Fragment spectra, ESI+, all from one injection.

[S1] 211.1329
[85.0290, 92] [C4H5O2+ loss of C8H14O] | [93.0704, 13] [C7H9+ loss of C5H10O3] | [95.0496, 16] [C6H7O+ loss of C6H12O2] | [99.0445, 19] [C5H7O2+ loss of C7H12O] | [107.0859, 23] [C8H11+ loss of C4H8O3] | [109.0651, 13] [C7H9O+ loss of C5H10O2] | [109.1015, 17] [C8H13+ loss of C4H6O3] | [111.0808, 13] [C7H11O+ loss of C5H8O2] | [125.0962, 17] [C8H13O+ loss of C4H6O2] | [133.1012, 17] | [153.0910, 23] [C9H13O2+ loss of C3H6O] | [169.1223, 100] [C10H17O2+ loss of C2H2O] | [193.1222, 16] [C12H17O2+ loss of H2O] | [211.1319, 64] [C12H19O3+ precursor]
ID: Ion formula C12H19O3+; adduct and structure open. Elutes at 328 s.

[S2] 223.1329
[83.0861, 34] [C6H11+ loss of C7H8O3] | [97.0289, 30] [C5H5O2+ loss of C8H14O] | [107.0859, 100] [C8H11+ loss of C5H8O3] | [119.0858, 35] [C9H11+ loss of C4H8O3] | [121.1014, 28] | [125.0962, 59] [C8H13O+ loss of C5H6O2] | [145.1012, 41] | [147.0804, 29] [C10H11O+ loss of C3H8O2] | [159.1168, 45] [C12H15+ loss of CH2O2 + H2O] | [163.1117, 55] [C11H15O+ loss of C2H4O2] | [181.1223, 43] [C11H17O2+ loss of C2H2O] | [187.1117, 26] [C13H15O+ loss of 2 H2O] | [205.1222, 58] [C13H17O2+ loss of H2O] | [223.1320, 48] [C13H19O3+ precursor]
ID: Ion formula C13H19O3+; adduct and structure open. Elutes at 328 s.

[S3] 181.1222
[79.0549, 35] [C6H7+ loss of C5H10O2] | [83.0497, 36] [C5H7O+ loss of C6H10O] | [83.0861, 29] [C6H11+ loss of C5H6O2] | [91.0547, 31] [C7H7+ loss of C4H10O2] | [93.0704, 51] [C7H9+ loss of C4H8O2] | [107.0858, 32] [C8H11+ loss of C3H6O2] | [121.0650, 38] [C8H9O+ loss of C3H8O] | [121.1014, 58] | [123.0806, 49] | [125.0599, 87] [C7H9O2+ loss of C4H8] | [135.0805, 55] [C9H11O+ loss of C2H6O] | [139.1117, 42] [C9H15O+ loss of C2H2O] | [163.1117, 100] [C11H15O+ loss of H2O] | [181.1219, 68] [C11H17O2+ precursor]
ID: Ion formula C11H17O2+; adduct and structure open. Elutes at 329 s.

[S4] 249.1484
[91.0547, 16] [C7H7+ loss of C8H14O3] | [93.0704, 18] [C7H9+ loss of C8H12O3] | [105.0702, 22] [C8H9+ loss of C7H12O3] | [107.0859, 15] [C8H11+ loss of C7H10O3] | [109.0287, 43] [C6H5O2+ loss of C9H16O] | [119.0857, 21] [C9H11+ loss of C6H10O3] | [133.1013, 15] | [143.0855, 17] [C11H11+ loss of C4H10O3] | [145.1012, 23] | [157.1012, 16] [C12H13+ loss of C3H8O3] | [171.1168, 18] [C13H15+ loss of C2H6O3] | [189.1273, 15] [C13H17O+ loss of C2H4O2] | [231.1378, 34] [C15H19O2+ loss of H2O] | [249.1484, 100] [C15H21O3+ precursor]
ID: Ion formula C15H21O3+; adduct and structure open. Elutes at 331 s.

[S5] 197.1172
[93.0704, 18] [C7H9+ loss of C4H8O3] | [95.0860, 15] [C7H11+ loss of C4H6O3] | [105.0703, 19] [C8H9+ loss of C3H8O3] | [107.0859, 41] [C8H11+ loss of C3H6O3] | [109.1015, 18] [C8H13+ loss of C3H4O3] | [119.0858, 16] [C9H11+ loss of C2H6O3] | [121.1014, 17] | [133.1013, 43] | [135.1169, 53] [C10H15+ loss of CH2O3] | [137.0961, 19] [C9H13O+ loss of C2H4O2] | [155.1066, 18] | [161.0961, 32] [C11H13O+ loss of 2 H2O] | [179.1067, 100] [C11H15O2+ loss of H2O] | [197.1170, 91] [C11H17O3+ precursor]
ID: [M+H]+ of C11H16O3. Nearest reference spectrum Loliolide, CC1(C)CC(O)CC2(C)OC(=O)C=C12; the fit is partial, so an isomer is as likely. (Organoheterocyclic compounds > Benzofurans). Elutes at 331 s.

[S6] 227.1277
[95.0860, 5] [C7H11+ loss of C5H8O4] | [99.0445, 59] [C5H7O2+ loss of C7H12O2] | [101.0237, 14] [C4H5O3+ loss of C8H14O] | [107.0858, 20] [C8H11+ loss of C4H8O4] | [109.1014, 8] [C8H13+ loss of C4H6O4] | [121.1013, 11] | [123.0806, 14] | [139.1117, 28] [C9H15O+ loss of C3H4O3] | [149.0961, 11] [C10H13O+ loss of C2H6O3] | [151.0753, 5] [C9H11O2+ loss of C3H8O2] | [167.1066, 14] [C10H15O2+ loss of C2H4O2] | [169.0858, 19] [C9H13O3+ loss of C3H6O] | [181.1222, 100] [C11H17O2+ loss of CH2O2] | [227.1268, 5] [C12H19O4+ precursor]
ID: Likely formula C12H18O4 ([M+H]+, ion C12H19O4+). Elutes at 331 s.

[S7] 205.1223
[81.0705, 31] [C6H9+ loss of C7H8O2] | [91.0548, 42] [C7H7+ loss of C6H10O2] | [93.0704, 25] [C7H9+ loss of C6H8O2] | [105.0703, 41] [C8H9+ loss of C5H8O2] | [117.0702, 45] [C9H9+ loss of C4H8O2] | [119.0858, 36] [C9H11+ loss of C4H6O2] | [131.0857, 58] | [145.1012, 93] | [147.0805, 24] [C10H11O+ loss of C3H6O] | [159.0806, 27] [C11H11O+ loss of C2H6O] | [159.1169, 100] [C12H15+ loss of CH2O2] | [163.0754, 27] [C10H11O2+ loss of C3H6] | [187.1118, 59] [C13H15O+ loss of H2O] | [205.1222, 94] [C13H17O2+ precursor]
ID: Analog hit: parthenolide | C=C1C(=O)OC2C1CCC(C)=CCCC1(C)OC21 | [M+H-H2O]+ | delta -26.0157 | -C2H2. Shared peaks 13, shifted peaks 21. That gives C13H17O2+. Treat the relationship as a lead only. Co-elutes with S2, which gives this ion as a fragment: possibly formed in the source. Elutes at 332 s.

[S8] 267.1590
[91.0547, 49] [C7H7+ loss of C8H16O4] | [93.0703, 37] [C7H9+ loss of C8H14O4] | [105.0702, 28] [C8H9+ loss of C7H14O4] | [109.1015, 28] [C8H13+ loss of C7H10O4] | [111.0807, 30] [C7H11O+ loss of C8H12O3] | [119.0857, 100] [C9H11+ loss of C6H12O4] | [137.0961, 49] [C9H13O+ loss of C6H10O3] | [155.1066, 32] [C9H15O2+ loss of C6H8O2] | [171.1167, 30] [C13H15+ loss of C2H8O4] | [185.1324, 27] [C14H17+ loss of CH6O4] | [231.1377, 39] [C15H19O2+ loss of 2 H2O] | [249.1115, 87] | [249.1479, 35] [C15H21O3+ loss of H2O] | [267.1570, 33] [C15H23O4+ precursor]
ID: Ion formula C15H23O4+; adduct and structure open. Elutes at 333 s.

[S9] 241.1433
[99.0445, 50] [C5H7O2+ loss of C8H14O2] | [107.0859, 86] [C8H11+ loss of C5H10O4] | [121.1014, 44] | [123.0806, 42] | [125.0962, 58] [C8H13O+ loss of C5H8O3] | [139.1117, 35] [C9H15O+ loss of C4H6O3] | [159.1168, 38] [C12H15+ loss of CH6O4] | [163.1117, 48] [C11H15O+ loss of C2H6O3] | [167.1066, 39] [C10H15O2+ loss of C3H6O2] | [181.1223, 100] [C11H17O2+ loss of C2H4O2] | [183.1017, 38] [C10H15O3+ loss of C3H6O] | [205.1223, 65] [C13H17O2+ loss of 2 H2O] | [223.1317, 52] | [241.1414, 37] [C13H21O4+ precursor]
ID: Likely formula C13H20O4 ([M+H]+, ion C13H21O4+). Elutes at 333 s.

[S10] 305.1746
[79.0549, 48] [C6H7+] | [81.0705, 57] [C6H9+] | [91.0548, 43] [C7H7+] | [93.0704, 47] [C7H9+] | [95.0496, 44] [C6H7O+] | [105.0702, 58] [C8H9+] | [107.0495, 39] [C7H7O+ loss of C11H18O3] | [109.0652, 56] [C7H9O+ loss of C11H16O3] | [119.0857, 42] [C9H11+ loss of C9H14O4] | [121.0650, 42] [C8H9O+ loss of C10H16O3] | [131.0856, 47] | [145.1013, 39] | [287.1641, 45] [C18H23O3+ loss of H2O] | [305.1737, 100] [C18H25O4+ precursor]
ID: Ion formula C18H25O4+; adduct and structure open. Elutes at 333 s.

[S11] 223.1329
[83.0861, 28] [C6H11+ loss of C7H8O3] | [93.0704, 20] [C7H9+ loss of C6H10O3] | [97.0289, 21] [C5H5O2+ loss of C8H14O] | [107.0859, 75] [C8H11+ loss of C5H8O3] | [119.0857, 23] [C9H11+ loss of C4H8O3] | [121.1014, 22] | [125.0962, 42] [C8H13O+ loss of C5H6O2] | [145.1012, 27] | [159.1168, 31] [C12H15+ loss of CH2O2 + H2O] | [163.1117, 35] [C11H15O+ loss of C2H4O2] | [167.0703, 21] [C9H11O3+ loss of C4H8] | [181.1222, 26] [C11H17O2+ loss of C2H2O] | [205.1223, 59] [C13H17O2+ loss of H2O] | [223.1326, 100] [C13H19O3+ precursor]
ID: Ion formula C13H19O3+; adduct and structure open. Elutes at 334 s.

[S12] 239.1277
[83.0861, 66] [C6H11+ loss of C7H8O4] | [107.0859, 91] [C8H11+ loss of C5H8O4] | [109.0651, 63] [C7H9O+ loss of C6H10O3] | [111.0808, 66] [C7H11O+ loss of C6H8O3] | [119.0858, 55] [C9H11+ loss of C4H8O4] | [133.1012, 56] | [137.0598, 61] [C8H9O2+ loss of C5H10O2] | [161.0961, 72] [C11H13O+ loss of C2H6O3] | [175.1118, 55] [C12H15O+ loss of CH2O2 + H2O] | [179.1066, 100] [C11H15O2+ loss of C2H4O2] | [181.0859, 60] [C10H13O3+ loss of C3H6O] | [203.1066, 65] [C13H15O2+ loss of 2 H2O] | [221.1172, 68] [C13H17O3+ loss of H2O] | [239.1268, 96] [C13H19O4+ precursor]
ID: Ion formula C13H19O4+; adduct and structure open. Elutes at 336 s.

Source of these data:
Source given for the study: environmental samples
Instrument: Q Exactive
Sample: material: seawater dissolved organic matter; extract: PPL solid-phase extraction; setting: sea foam
Data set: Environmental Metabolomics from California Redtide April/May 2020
